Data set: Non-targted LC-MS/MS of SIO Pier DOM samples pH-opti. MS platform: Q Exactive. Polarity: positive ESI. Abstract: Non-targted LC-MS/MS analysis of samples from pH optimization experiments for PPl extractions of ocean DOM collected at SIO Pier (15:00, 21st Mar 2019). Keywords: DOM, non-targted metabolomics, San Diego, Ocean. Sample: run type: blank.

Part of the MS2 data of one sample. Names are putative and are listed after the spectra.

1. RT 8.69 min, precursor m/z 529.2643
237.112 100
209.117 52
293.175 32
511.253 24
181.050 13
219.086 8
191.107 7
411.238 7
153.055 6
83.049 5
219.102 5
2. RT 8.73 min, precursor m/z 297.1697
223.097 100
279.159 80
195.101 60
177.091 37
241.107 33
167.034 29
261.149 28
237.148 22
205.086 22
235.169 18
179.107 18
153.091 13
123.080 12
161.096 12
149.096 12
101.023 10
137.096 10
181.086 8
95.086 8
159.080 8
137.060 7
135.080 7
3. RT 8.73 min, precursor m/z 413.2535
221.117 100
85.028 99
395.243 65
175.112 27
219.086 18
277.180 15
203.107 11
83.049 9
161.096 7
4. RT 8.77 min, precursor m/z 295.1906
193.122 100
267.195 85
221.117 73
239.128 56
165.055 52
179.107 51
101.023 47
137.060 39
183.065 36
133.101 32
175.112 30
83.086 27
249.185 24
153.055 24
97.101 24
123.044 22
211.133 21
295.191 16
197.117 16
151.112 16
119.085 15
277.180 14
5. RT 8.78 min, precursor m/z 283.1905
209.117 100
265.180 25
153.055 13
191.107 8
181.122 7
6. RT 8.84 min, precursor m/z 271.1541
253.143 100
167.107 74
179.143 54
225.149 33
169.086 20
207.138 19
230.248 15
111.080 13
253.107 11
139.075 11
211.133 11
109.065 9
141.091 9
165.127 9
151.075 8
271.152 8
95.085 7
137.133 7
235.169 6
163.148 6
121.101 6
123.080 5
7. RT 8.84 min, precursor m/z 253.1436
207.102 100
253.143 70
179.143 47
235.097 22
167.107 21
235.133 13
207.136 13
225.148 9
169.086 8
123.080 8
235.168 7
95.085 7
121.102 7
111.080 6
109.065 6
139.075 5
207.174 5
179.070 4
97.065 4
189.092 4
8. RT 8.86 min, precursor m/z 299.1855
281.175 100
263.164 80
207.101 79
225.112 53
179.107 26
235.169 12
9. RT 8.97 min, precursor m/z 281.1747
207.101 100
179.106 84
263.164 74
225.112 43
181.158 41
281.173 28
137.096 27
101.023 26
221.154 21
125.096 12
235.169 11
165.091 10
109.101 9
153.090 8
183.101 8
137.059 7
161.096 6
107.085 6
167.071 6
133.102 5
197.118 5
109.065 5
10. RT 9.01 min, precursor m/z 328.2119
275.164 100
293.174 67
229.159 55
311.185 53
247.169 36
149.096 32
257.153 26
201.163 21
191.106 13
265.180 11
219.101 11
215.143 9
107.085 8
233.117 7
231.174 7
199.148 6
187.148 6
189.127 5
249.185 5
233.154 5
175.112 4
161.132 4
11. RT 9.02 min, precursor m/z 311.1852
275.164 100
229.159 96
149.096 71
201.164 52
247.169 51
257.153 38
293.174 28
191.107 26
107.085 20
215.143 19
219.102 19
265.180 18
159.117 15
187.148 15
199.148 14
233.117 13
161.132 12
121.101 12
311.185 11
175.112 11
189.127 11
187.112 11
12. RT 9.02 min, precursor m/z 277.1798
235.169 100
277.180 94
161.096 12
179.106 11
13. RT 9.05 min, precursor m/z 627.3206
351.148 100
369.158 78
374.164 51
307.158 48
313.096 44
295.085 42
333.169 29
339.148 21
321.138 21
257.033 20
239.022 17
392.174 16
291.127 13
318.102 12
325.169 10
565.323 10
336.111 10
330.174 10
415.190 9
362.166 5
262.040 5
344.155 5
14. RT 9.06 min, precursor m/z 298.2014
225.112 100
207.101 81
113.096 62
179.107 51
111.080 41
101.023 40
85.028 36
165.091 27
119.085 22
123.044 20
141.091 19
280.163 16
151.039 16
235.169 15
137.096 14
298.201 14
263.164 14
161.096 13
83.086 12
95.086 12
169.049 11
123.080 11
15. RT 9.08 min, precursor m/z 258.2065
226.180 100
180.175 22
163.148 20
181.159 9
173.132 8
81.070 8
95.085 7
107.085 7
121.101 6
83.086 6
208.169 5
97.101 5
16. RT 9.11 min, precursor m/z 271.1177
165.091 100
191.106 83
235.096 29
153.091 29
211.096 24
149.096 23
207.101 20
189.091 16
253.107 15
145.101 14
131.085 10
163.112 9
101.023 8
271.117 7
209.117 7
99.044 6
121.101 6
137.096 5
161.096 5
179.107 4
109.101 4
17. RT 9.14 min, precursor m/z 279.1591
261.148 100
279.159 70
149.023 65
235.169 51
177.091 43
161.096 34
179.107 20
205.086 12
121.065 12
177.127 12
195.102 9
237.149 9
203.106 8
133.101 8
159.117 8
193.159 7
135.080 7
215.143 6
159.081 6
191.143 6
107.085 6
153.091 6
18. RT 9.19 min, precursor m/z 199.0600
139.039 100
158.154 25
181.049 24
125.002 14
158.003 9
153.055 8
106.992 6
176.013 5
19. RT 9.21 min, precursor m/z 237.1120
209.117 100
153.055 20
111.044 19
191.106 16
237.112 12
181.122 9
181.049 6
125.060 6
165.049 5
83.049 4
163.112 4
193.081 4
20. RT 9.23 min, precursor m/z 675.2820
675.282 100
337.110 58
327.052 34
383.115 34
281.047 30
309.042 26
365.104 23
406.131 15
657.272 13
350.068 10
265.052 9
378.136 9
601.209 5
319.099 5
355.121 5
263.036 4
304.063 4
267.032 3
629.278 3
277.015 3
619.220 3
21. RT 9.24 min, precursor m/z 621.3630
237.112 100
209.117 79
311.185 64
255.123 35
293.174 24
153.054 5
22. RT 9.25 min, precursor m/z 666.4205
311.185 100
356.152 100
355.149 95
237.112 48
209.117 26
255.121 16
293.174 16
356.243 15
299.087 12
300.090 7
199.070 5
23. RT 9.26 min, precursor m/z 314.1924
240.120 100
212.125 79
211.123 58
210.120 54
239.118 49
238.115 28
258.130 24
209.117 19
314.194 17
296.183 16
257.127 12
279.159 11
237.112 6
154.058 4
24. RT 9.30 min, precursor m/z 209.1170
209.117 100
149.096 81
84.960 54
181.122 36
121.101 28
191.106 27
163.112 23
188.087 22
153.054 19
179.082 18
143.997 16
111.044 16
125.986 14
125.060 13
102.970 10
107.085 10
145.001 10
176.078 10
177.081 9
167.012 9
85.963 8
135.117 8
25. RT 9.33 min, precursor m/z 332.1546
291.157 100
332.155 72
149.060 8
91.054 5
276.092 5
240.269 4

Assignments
1 (529.2643): Ion formula probably C26H41O11+.
Peak formulas, by exact mass: 511.253 C26H39O10+ (loss of H2O); 411.238 C22H35O7+; 293.175 C17H25O4+; 237.112 C13H17O4+; 219.086 C9H15O6+; 209.117 C12H17O3+; 191.107 C12H15O2+; 181.050 C9H9O4+; 153.055 C8H9O3+; 83.049 C5H7O+
2 (297.1697): Composition C16H25O5+; not identified further.
Peak formulas, by exact mass: 279.159 C16H23O4+ (loss of H2O); 261.149 C16H21O3+ (loss of 2 H2O); 241.107 C12H17O5+ (loss of C4H8); 237.148 C14H21O3+ (loss of C2H4O2); 235.169 C15H23O2+ (loss of CH2O3); 223.097 C12H15O4+ (loss of C4H10O); 195.101 C11H15O3+; 181.086 C10H13O3+; 179.107 C11H15O2+; 177.091 C11H13O2+; 167.034 C8H7O4+; 161.096 C11H13O+; 159.080 C11H11O+; 153.091 C9H13O2+; 149.096 C10H13O+; 137.096 C9H13O+; 137.060 C8H9O2+; 135.080 C9H11O+; 123.080 C8H11O+; 101.023 C4H5O3+; 95.086 C7H11+
3 (413.2535): Ion formula probably C22H37O7+.
Peak formulas, by exact mass: 395.243 C22H35O6+ (loss of H2O); 277.180 C17H25O3+; 221.117 C13H17O3+; 219.086 C9H15O6+; 203.107 C13H15O2+; 175.112 C12H15O+; 161.096 C11H13O+; 85.028 C4H5O2+; 83.049 C5H7O+
4 (295.1906): Composition C17H27O4+; not identified further.
Peak formulas, by exact mass: 295.191 C17H27O4+ (precursor); 277.180 C17H25O3+ (loss of H2O); 267.195 C16H27O3+ (loss of CO); 249.185 C16H25O2+ (loss of CH2O2); 239.128 C13H19O4+ (loss of C4H8); 221.117 C13H17O3+ (loss of C4H10O); 211.133 C12H19O3+ (loss of C5H8O); 197.117 C11H17O3+ (loss of C6H10O); 193.122 C12H17O2+; 183.065 C9H11O4+; 179.107 C11H15O2+; 175.112 C12H15O+; 165.055 C9H9O3+; 153.055 C8H9O3+; 151.112 C10H15O+; 137.060 C8H9O2+; 133.101 C10H13+; 123.044 C7H7O2+; 119.085 C9H11+; 101.023 C4H5O3+; 97.101 C7H13+; 83.086 C6H11+
5 (283.1905): Likely formula C16H26O4 ([M+H]+, ion C16H27O4+).
Peak formulas, by exact mass: 265.180 C16H25O3+ (loss of H2O); 209.117 C12H17O3+ (loss of C4H10O); 181.122 C11H17O2+; 153.055 C8H9O3+
6 (271.1541): Composition C14H23O5+; not identified further.
Peak formulas, by exact mass: 271.152 C14H23O5+ (precursor); 253.143 C14H21O4+ (loss of H2O); 225.149 C13H21O3+ (loss of CH2O2); 211.133 C12H19O3+ (loss of C2H4O2); 207.138 C13H19O2+ (loss of CH2O2 + H2O); 179.143 C12H19O+ (loss of C2H4O4); 169.086 C9H13O3+; 167.107 C10H15O2+; 165.127 C11H17O+; 163.148 C12H19+; 151.075 C9H11O2+; 141.091 C8H13O2+; 139.075 C8H11O2+; 137.133 C10H17+; 123.080 C8H11O+; 121.101 C9H13+; 111.080 C7H11O+; 109.065 C7H9O+; 95.085 C7H11+
7 (253.1436): Composition C14H21O4+; not identified further.
Peak formulas, by exact mass: 253.143 C14H21O4+ (precursor); 235.133 C14H19O3+ (loss of H2O); 225.148 C13H21O3+ (loss of CO); 207.102 C12H15O3+ (loss of C2H6O); 189.092 C12H13O2+ (loss of C2H8O2); 179.143 C12H19O+ (loss of C2H2O3); 179.070 C10H11O3+ (loss of C4H10O); 169.086 C9H13O3+ (loss of C5H8O); 167.107 C10H15O2+ (loss of C4H6O2); 139.075 C8H11O2+; 123.080 C8H11O+; 121.102 C9H13+; 111.080 C7H11O+; 109.065 C7H9O+; 97.065 C6H9O+; 95.085 C7H11+
8 (299.1855): Likely formula C16H26O5 ([M+H]+, ion C16H27O5+).
Peak formulas, by exact mass: 281.175 C16H25O4+ (loss of H2O); 263.164 C16H23O3+ (loss of 2 H2O); 235.169 C15H23O2+ (loss of CH2O2 + H2O); 225.112 C12H17O4+ (loss of C4H10O); 179.107 C11H15O2+
9 (281.1747): Likely formula C16H24O4 ([M+H]+, ion C16H25O4+).
Peak formulas, by exact mass: 281.173 C16H25O4+ (precursor); 263.164 C16H23O3+ (loss of H2O); 235.169 C15H23O2+ (loss of CH2O2); 225.112 C12H17O4+ (loss of C4H8); 221.154 C14H21O2+ (loss of C2H4O2); 207.101 C12H15O3+ (loss of C4H10O); 197.118 C11H17O3+ (loss of C5H8O); 183.101 C10H15O3+ (loss of C6H10O); 181.158 C12H21O+; 179.106 C11H15O2+; 167.071 C9H11O3+; 165.091 C10H13O2+; 161.096 C11H13O+; 153.090 C9H13O2+; 137.096 C9H13O+; 137.059 C8H9O2+; 133.102 C10H13+; 125.096 C8H13O+; 109.101 C8H13+; 109.065 C7H9O+; 107.085 C8H11+; 101.023 C4H5O3+
10 (328.2119): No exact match. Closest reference: Isolactarorufin, CC1(C)CC2C(C1)C(C)(O)C13CC1(COC3=O)C2O ([M+NH4]+ 284.1856), shifted by +44.0262 (+C2H4O). Ion C17H30NO5+, neutral C17H26O5. The scaffold is a hypothesis.
Peak formulas, by exact mass: 311.185 C17H27O5+ (loss of NH3); 293.174 C17H25O4+ (loss of H2O + NH3); 275.164 C17H23O3+ (loss of 2 H2O + NH3); 265.180 C16H25O3+ (loss of CH5NO2); 257.153 C17H21O2+ (loss of H9NO3); 247.169 C16H23O2+ (loss of CH7NO3); 233.154 C15H21O2+ (loss of C2H9NO3); 229.159 C16H21O+ (loss of CH9NO4); 215.143 C15H19O+; 175.112 C12H15O+; 161.132 C12H17+; 149.096 C10H13O+; 107.085 C8H11+
11 (311.1852): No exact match. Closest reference: 5,8-Dihydroxy-3,5,8-trimethyl-4a,5,6,7,7a,8,9,9a-octahydroazuleno[6,5-b]furan-2(4H)-one, CC1=C2CC3C(CCC3(C)O)C(C)(O)CC2OC1=O ([M+H]+ 267.1591), shifted by +44.0262 (+C2H4O). That gives C17H26O5 ([M+H]+). The scaffold is a hypothesis. May be an in-source fragment of 10.
Peak formulas, by exact mass: 311.185 C17H27O5+ (precursor); 293.174 C17H25O4+ (loss of H2O); 275.164 C17H23O3+ (loss of 2 H2O); 257.153 C17H21O2+ (loss of 3 H2O); 247.169 C16H23O2+ (loss of CH2O2 + H2O); 233.117 C14H17O3+ (loss of C3H10O2); 229.159 C16H21O+ (loss of CH6O4); 215.143 C15H19O+ (loss of C2H8O4); 191.107 C12H15O2+; 189.127 C13H17O+; 187.148 C14H19+; 175.112 C12H15O+; 161.132 C12H17+; 159.117 C12H15+; 149.096 C10H13O+; 121.101 C9H13+; 107.085 C8H11+
12 (277.1798): Composition C17H25O3+; not identified further.
Peak formulas, by exact mass: 277.180 C17H25O3+ (precursor); 235.169 C15H23O2+ (loss of C2H2O); 179.106 C11H15O2+ (loss of C6H10O); 161.096 C11H13O+
13 (627.3206): Not annotated.
14 (298.2014): Likely formula C16H24O4 ([M+NH4]+, ion C16H28NO4+).
Peak formulas, by exact mass: 298.201 C16H28NO4+ (precursor); 263.164 C16H23O3+ (loss of H2O + NH3); 235.169 C15H23O2+ (loss of CH5NO2); 225.112 C12H17O4+ (loss of C4H11N); 179.107 C11H15O2+; 169.049 C8H9O4+; 165.091 C10H13O2+; 161.096 C11H13O+; 151.039 C8H7O3+; 141.091 C8H13O2+; 137.096 C9H13O+; 123.080 C8H11O+; 123.044 C7H7O2+; 119.085 C9H11+; 113.096 C7H13O+; 111.080 C7H11O+; 101.023 C4H5O3+; 95.086 C7H11+; 85.028 C4H5O2+; 83.086 C6H11+
15 (258.2065): Composition C14H28NO3+; not identified further.
Peak formulas, by exact mass: 226.180 C13H24NO2+ (loss of CH4O); 208.169 C13H22NO+ (loss of CH6O2); 181.159 C12H21O+ (loss of C2H7NO2); 180.175 C12H22N+ (loss of C2H6O3); 173.132 C13H17+ (loss of CH11NO3); 163.148 C12H19+ (loss of C2H9NO3); 121.101 C9H13+; 107.085 C8H11+; 97.101 C7H13+; 95.085 C7H11+; 83.086 C6H11+; 81.070 C6H9+
16 (271.1177): Composition C13H19O6+; not identified further.
Peak formulas, by exact mass: 271.117 C13H19O6+ (precursor); 253.107 C13H17O5+ (loss of H2O); 235.096 C13H15O4+ (loss of 2 H2O); 211.096 C11H15O4+ (loss of C2H4O2); 209.117 C12H17O3+ (loss of CH2O3); 207.101 C12H15O3+ (loss of CH2O2 + H2O); 191.106 C12H15O2+ (loss of CH4O4); 189.091 C12H13O2+ (loss of CH6O4); 179.107 C11H15O2+ (loss of C2H4O4); 165.091 C10H13O2+; 163.112 C11H15O+; 161.096 C11H13O+; 153.091 C9H13O2+; 149.096 C10H13O+; 145.101 C11H13+; 137.096 C9H13O+; 131.085 C10H11+; 121.101 C9H13+; 109.101 C8H13+; 101.023 C4H5O3+; 99.044 C5H7O2+
17 (279.1591): Likely formula C16H22O4 ([M+H]+, ion C16H23O4+).
Peak formulas, by exact mass: 279.159 C16H23O4+ (precursor); 261.148 C16H21O3+ (loss of H2O); 237.149 C14H21O3+ (loss of C2H2O); 235.169 C15H23O2+ (loss of CO2); 215.143 C15H19O+ (loss of CH2O2 + H2O); 205.086 C12H13O3+ (loss of C4H10O); 203.106 C13H15O2+ (loss of C3H8O2); 195.102 C11H15O3+ (loss of C5H8O); 193.159 C13H21O+ (loss of C3H2O3); 191.143 C13H19O+ (loss of C3H4O3); 179.107 C11H15O2+; 177.127 C12H17O+; 177.091 C11H13O2+; 161.096 C11H13O+; 159.117 C12H15+; 159.081 C11H11O+; 153.091 C9H13O2+; 149.023 C8H5O3+; 135.080 C9H11O+; 133.101 C10H13+; 121.065 C8H9O+; 107.085 C8H11+
18 (199.0600): Likely formula C9H10O5 ([M+H]+, ion C9H11O5+).
Peak formulas, by exact mass: 181.049 C9H9O4+ (loss of H2O); 153.055 C8H9O3+ (loss of CH2O2); 139.039 C7H7O3+ (loss of C2H4O2)
19 (237.1120): Composition C13H17O4+; not identified further.
Peak formulas, by exact mass: 237.112 C13H17O4+ (precursor); 209.117 C12H17O3+ (loss of CO); 191.106 C12H15O2+ (loss of CH2O2); 181.122 C11H17O2+ (loss of C2O2); 181.049 C9H9O4+ (loss of C4H8); 163.112 C11H15O+ (loss of C2H2O3); 153.055 C8H9O3+ (loss of C5H8O); 125.060 C7H9O2+; 111.044 C6H7O2+; 83.049 C5H7O+
20 (675.2820): C33H41F2N4O9+ fits the precursor and fragments; [M+H]+ of C33H40F2N4O9. Structure not assigned.
Peak formulas, by exact mass: 675.282 C33H41F2N4O9+ (precursor); 657.272 C33H39F2N4O8+ (loss of H2O); 629.278 C32H39F2N4O7+ (loss of CH2O2); 619.220 C29H33F2N4O9+ (loss of C4H8); 601.209 C29H31F2N4O8+ (loss of C4H10O); 406.131 C17H22F2NO8+; 378.136 C16H22F2NO7+; 355.121 C15H17F2N4O4+; 350.068 C13H14F2NO8+; 304.063 C12H12F2NO6+
21 (621.3630): Composition C34H53O10+; not identified further.
Peak formulas, by exact mass: 311.185 C17H27O5+; 293.174 C17H25O4+; 255.123 C13H19O5+; 237.112 C13H17O4+; 209.117 C12H17O3+; 153.054 C8H9O3+
22 (666.4205): No annotation.
23 (314.1924): No annotation.
24 (209.1170): Composition C12H17O3+; not identified further.
Peak formulas, by exact mass: 209.117 C12H17O3+ (precursor); 191.106 C12H15O2+ (loss of H2O); 181.122 C11H17O2+ (loss of CO); 163.112 C11H15O+ (loss of CH2O2); 153.054 C8H9O3+ (loss of C4H8); 149.096 C10H13O+ (loss of C2H4O2); 135.117 C10H15+ (loss of C2H2O3); 125.060 C7H9O2+ (loss of C5H8O); 121.101 C9H13+ (loss of C3H4O3); 111.044 C6H7O2+ (loss of C6H10O); 107.085 C8H11+
25 (332.1546): Unassigned.
